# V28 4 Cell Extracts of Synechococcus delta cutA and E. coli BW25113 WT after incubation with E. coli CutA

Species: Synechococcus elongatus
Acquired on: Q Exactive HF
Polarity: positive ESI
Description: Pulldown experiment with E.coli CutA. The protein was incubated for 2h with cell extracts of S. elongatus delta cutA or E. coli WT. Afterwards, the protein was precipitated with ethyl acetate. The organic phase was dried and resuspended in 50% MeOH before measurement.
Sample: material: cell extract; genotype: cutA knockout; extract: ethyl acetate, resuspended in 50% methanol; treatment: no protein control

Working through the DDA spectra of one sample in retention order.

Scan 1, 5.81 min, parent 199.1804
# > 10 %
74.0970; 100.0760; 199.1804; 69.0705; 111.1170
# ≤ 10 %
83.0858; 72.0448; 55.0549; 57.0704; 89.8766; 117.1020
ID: Ion C11H23N2O+, likely [M+H]+ of C11H22N2O; structure open.
Candidates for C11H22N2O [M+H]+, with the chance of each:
  3-cyclohexyl-1,1-diethylurea, CCN(CC)C(=O)NC1CCCCC1 0.30
  none of these 0.70

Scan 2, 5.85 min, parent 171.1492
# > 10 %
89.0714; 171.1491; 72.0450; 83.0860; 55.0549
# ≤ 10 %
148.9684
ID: Ion C9H19N2O+, likely [M+H]+ of C9H18N2O; structure open.
Candidates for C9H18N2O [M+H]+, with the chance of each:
  3-Cyclohexyl-1,1-dimethylurea, CN(C)C(=O)NC1CCCCC1 0.28
  none of these 0.72

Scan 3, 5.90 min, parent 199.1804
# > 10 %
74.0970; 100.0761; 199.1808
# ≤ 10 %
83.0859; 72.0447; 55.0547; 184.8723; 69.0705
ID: Ion C11H23N2O+, likely [M+H]+ of C11H22N2O; structure open. Class: Organic carbonic acids and derivatives.
Candidates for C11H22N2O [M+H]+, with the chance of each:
  3-cyclohexyl-1,1-diethylurea, CCN(CC)C(=O)NC1CCCCC1 0.20
  none of these 0.80

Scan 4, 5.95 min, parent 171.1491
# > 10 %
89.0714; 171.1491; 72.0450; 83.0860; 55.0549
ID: Ion C9H19N2O+, likely [M+H]+ of C9H18N2O; structure open.
Candidates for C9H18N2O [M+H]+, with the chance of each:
  3-Cyclohexyl-1,1-dimethylurea, CN(C)C(=O)NC1CCCCC1 0.28
  none of these 0.72

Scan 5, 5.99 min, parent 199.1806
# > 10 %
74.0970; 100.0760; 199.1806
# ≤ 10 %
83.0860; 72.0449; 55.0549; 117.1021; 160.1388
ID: Ion C11H23N2O+, likely [M+H]+ of C11H22N2O; structure open.
Candidates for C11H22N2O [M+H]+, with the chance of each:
  3-cyclohexyl-1,1-diethylurea, CCN(CC)C(=O)NC1CCCCC1 0.20
  none of these 0.80

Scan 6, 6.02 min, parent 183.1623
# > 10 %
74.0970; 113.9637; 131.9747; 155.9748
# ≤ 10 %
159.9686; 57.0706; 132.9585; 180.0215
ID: Unknown.

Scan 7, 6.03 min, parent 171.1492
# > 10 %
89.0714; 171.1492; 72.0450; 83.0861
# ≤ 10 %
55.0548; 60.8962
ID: Ion C9H19N2O+, likely [M+H]+ of C9H18N2O; structure open.
Candidates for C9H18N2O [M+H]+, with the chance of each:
  3-Cyclohexyl-1,1-dimethylurea, CN(C)C(=O)NC1CCCCC1 0.28
  none of these 0.72

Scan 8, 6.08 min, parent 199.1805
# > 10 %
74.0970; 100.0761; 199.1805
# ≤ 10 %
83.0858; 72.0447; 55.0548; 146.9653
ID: Ion C11H23N2O+, likely [M+H]+ of C11H22N2O; structure open.
Candidates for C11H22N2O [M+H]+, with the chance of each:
  3-cyclohexyl-1,1-diethylurea, CCN(CC)C(=O)NC1CCCCC1 0.20
  none of these 0.80

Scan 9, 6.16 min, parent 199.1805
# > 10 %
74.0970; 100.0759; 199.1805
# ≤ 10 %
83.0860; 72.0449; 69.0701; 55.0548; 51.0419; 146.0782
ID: Ion C11H23N2O+, likely [M+H]+ of C11H22N2O; structure open.
Candidates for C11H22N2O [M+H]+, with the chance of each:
  3-cyclohexyl-1,1-diethylurea, CCN(CC)C(=O)NC1CCCCC1 0.20
  none of these 0.80

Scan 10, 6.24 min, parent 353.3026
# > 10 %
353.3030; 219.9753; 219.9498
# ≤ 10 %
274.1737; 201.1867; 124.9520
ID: Unassigned.

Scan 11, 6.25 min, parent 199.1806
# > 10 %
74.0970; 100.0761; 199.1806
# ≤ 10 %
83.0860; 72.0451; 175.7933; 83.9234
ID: Ion C11H23N2O+, likely [M+H]+ of C11H22N2O; structure open. Class: Organic carbonic acids and derivatives.
Candidates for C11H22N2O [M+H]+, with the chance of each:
  3-cyclohexyl-1,1-diethylurea, CCN(CC)C(=O)NC1CCCCC1 0.20
  none of these 0.80

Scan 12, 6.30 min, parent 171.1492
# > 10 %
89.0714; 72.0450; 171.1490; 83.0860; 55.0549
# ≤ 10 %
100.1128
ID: Ion C9H19N2O+, likely [M+H]+ of C9H18N2O; structure open.
Candidates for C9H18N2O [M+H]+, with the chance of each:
  3-Cyclohexyl-1,1-dimethylurea, CN(C)C(=O)NC1CCCCC1 0.28
  none of these 0.72

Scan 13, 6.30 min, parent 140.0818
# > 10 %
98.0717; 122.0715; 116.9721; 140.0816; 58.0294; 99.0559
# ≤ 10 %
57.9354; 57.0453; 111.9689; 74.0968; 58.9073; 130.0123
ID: Ion C6H10N3O+, likely [M+H]+ of C6H9N3O; structure open.

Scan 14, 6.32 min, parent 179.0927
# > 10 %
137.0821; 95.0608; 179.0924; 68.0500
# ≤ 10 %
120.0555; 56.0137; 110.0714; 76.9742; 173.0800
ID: Ion C8H11N4O+, likely [M+H]+ of C8H10N4O; structure open.

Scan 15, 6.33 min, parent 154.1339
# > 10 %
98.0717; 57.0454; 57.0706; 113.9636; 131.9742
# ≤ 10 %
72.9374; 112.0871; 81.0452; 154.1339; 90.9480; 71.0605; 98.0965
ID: Ion C8H16N3+, likely [M+H]+ of C8H15N3; structure open.

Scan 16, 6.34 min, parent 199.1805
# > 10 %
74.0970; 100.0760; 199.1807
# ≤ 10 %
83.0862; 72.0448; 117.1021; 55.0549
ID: Ion C11H23N2O+, likely [M+H]+ of C11H22N2O; structure open.
Candidates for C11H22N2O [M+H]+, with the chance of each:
  3-cyclohexyl-1,1-diethylurea, CCN(CC)C(=O)NC1CCCCC1 0.20
  none of these 0.80

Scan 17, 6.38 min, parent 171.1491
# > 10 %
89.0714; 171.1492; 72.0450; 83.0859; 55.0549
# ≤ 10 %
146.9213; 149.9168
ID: Ion C9H19N2O+, likely [M+H]+ of C9H18N2O; structure open.
Candidates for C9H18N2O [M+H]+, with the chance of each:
  3-Cyclohexyl-1,1-dimethylurea, CN(C)C(=O)NC1CCCCC1 0.28
  none of these 0.72

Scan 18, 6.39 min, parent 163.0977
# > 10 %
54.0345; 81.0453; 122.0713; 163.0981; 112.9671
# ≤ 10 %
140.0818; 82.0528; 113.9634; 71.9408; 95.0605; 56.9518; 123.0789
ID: Ion formula C8H11N4+; adduct and structure open.

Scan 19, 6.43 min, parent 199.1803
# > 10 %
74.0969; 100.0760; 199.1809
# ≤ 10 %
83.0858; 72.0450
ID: Ion C11H23N2O+, likely [M+H]+ of C11H22N2O; structure open.
Candidates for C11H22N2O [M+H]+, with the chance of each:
  3-cyclohexyl-1,1-diethylurea, CCN(CC)C(=O)NC1CCCCC1 0.20
  none of these 0.80

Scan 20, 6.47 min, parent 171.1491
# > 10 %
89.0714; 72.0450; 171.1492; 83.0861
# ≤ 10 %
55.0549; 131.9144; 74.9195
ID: Ion C9H19N2O+, likely [M+H]+ of C9H18N2O; structure open.
Candidates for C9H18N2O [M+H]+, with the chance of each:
  3-Cyclohexyl-1,1-dimethylurea, CN(C)C(=O)NC1CCCCC1 0.28
  none of these 0.72

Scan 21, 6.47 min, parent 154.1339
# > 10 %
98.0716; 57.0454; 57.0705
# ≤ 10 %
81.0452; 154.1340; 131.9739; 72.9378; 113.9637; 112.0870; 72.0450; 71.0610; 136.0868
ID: Ion C8H16N3+, likely [M+H]+ of C8H15N3; structure open.

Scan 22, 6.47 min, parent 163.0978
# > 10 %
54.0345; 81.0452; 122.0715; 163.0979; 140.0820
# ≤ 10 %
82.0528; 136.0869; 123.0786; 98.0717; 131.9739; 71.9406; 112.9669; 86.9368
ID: Ion formula C8H11N4+; adduct and structure open.

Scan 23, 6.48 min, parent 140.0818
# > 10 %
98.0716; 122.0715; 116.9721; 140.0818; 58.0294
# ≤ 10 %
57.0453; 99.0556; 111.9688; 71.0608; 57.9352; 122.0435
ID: Ion C6H10N3O+, likely [M+H]+ of C6H9N3O; structure open.
Candidates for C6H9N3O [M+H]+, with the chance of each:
  N-(1-methylpyrazol-4-yl)acetamide, CC(=O)Nc1cnn(C)c1 0.07
  N-(2-methyl-1H-imidazol-5-yl)acetamide, CC(=O)Nc1cnc(C)[nH]1 0.06
  none of these 0.87

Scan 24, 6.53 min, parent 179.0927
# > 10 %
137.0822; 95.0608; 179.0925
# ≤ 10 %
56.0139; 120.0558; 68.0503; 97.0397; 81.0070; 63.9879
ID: Ion C8H11N4O+, likely [M+H]+ of C8H10N4O; structure open.

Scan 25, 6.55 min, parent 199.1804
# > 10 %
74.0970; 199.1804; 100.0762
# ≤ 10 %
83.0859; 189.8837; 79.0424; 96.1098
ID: Ion C11H23N2O+, likely [M+H]+ of C11H22N2O; structure open.
Candidates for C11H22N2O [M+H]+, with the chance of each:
  3-cyclohexyl-1,1-diethylurea, CCN(CC)C(=O)NC1CCCCC1 0.20
  none of these 0.80

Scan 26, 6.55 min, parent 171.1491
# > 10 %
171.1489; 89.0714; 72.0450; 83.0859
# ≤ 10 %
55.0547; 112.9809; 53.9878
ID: Ion C9H19N2O+, likely [M+H]+ of C9H18N2O; structure open.
Candidates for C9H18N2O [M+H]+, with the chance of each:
  3-Cyclohexyl-1,1-dimethylurea, CN(C)C(=O)NC1CCCCC1 0.28
  none of these 0.72

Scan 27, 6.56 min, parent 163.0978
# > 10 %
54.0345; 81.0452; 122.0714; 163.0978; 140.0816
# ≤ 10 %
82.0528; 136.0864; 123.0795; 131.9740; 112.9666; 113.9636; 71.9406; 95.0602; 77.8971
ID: Ion formula C8H11N4+; adduct and structure open.

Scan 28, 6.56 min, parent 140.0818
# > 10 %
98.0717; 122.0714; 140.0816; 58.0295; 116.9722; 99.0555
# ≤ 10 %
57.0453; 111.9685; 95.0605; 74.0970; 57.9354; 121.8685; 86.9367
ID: Ion C6H10N3O+, likely [M+H]+ of C6H9N3O; structure open. Class: Organonitrogen compounds.
Candidates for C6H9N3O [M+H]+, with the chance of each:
  N-(1-methylpyrazol-4-yl)acetamide, CC(=O)Nc1cnn(C)c1 0.07
  N-(2-methyl-1H-imidazol-5-yl)acetamide, CC(=O)Nc1cnc(C)[nH]1 0.06
  none of these 0.87

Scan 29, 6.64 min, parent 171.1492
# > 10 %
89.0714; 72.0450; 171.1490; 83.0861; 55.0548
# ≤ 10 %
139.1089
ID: Ion C9H19N2O+, likely [M+H]+ of C9H18N2O; structure open.
Candidates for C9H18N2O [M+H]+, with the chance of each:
  3-Cyclohexyl-1,1-dimethylurea, CN(C)C(=O)NC1CCCCC1 0.28
  none of these 0.72

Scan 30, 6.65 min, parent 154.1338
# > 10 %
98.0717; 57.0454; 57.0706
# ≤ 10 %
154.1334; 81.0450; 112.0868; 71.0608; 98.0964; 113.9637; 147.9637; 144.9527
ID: Ion C8H16N3+, likely [M+H]+ of C8H15N3; structure open.

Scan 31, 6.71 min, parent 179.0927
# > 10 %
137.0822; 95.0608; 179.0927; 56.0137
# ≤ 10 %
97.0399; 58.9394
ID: Ion formula C8H11N4O+; adduct and structure open.
Candidates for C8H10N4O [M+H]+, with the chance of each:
  5-methyl-3-[(5-methylpyrazol-1-yl)methyl]-1,2,4-oxadiazole, Cc1nc(Cn2nccc2C)no1 0.05
  5-methyl-3-[(4-methylpyrazol-1-yl)methyl]-1,2,4-oxadiazole, Cc1cnn(Cc2noc(C)n2)c1 0.05
  none of these 0.90

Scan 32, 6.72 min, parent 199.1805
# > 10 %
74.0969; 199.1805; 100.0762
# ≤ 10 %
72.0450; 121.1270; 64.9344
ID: Ion C11H23N2O+, likely [M+H]+ of C11H22N2O; structure open.
Candidates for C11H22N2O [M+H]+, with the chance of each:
  3-cyclohexyl-1,1-diethylurea, CCN(CC)C(=O)NC1CCCCC1 0.20
  none of these 0.80

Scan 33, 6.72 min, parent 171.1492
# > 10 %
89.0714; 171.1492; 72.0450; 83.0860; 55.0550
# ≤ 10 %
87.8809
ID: Ion C9H19N2O+, likely [M+H]+ of C9H18N2O; structure open.
Candidates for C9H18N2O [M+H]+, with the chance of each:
  3-Cyclohexyl-1,1-dimethylurea, CN(C)C(=O)NC1CCCCC1 0.28
  none of these 0.72
